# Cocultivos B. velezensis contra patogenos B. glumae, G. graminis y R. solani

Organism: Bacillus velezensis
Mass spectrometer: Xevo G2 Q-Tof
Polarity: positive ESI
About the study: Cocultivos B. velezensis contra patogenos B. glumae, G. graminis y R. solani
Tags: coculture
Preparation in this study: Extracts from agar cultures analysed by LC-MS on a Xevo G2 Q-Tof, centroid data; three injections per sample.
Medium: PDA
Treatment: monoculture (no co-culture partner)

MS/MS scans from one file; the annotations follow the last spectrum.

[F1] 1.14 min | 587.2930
strong (>30%): 407.226 587.292 [C28H37F2N8O4+ precursor]
medium (5-30%): 203.058 [C9H7N4O2+] 241.087 243.102 313.182 363.199 408.230 409.243 421.152
weak (<5%): 185.050 217.124 259.101 371.204 391.235 410.237 521.345 569.286 [C28H35F2N8O3+ (loss of H2O)]
[F2] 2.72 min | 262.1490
strong (>30%): 246.118 [C11H20NO3S+ (loss of CH4)]
medium (5-30%): 186.097 [C9H16NOS+ (loss of C3H8O2)] 187.103 203.134 232.101 [C10H18NO3S+ (loss of C2H6)] 247.124 262.151 [C12H24NO3S+ precursor]
weak (<5%): 117.071 143.076 145.071 146.065 146.097 172.078 188.113 202.126 204.135 206.087 248.128
[F3] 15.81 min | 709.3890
strong (>30%): 99.082 136.067 174.135 262.261 [C12H32N5O+] 267.123 320.837 323.188 [C19H23N4O+] 343.223 351.319 [C22H40FN2+] 377.135 482.292 503.311 525.373 621.662 657.809 675.470
medium (5-30%): 427.319 473.313 [C27H42FN4S+]

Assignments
F1 (587.2930): Formula C28H36F2N8O4 ([M+H]+), rings plus double bonds: 14. No structure assigned.
F2 (262.1490): Ion C12H24NO3S+; neutral C12H23NO3S, RDBE 2; structure open.
F3 (709.3890): C40H50FN8OS+ fits the precursor and fragments; [M+H]+ of C40H49FN8OS. Structure not assigned.
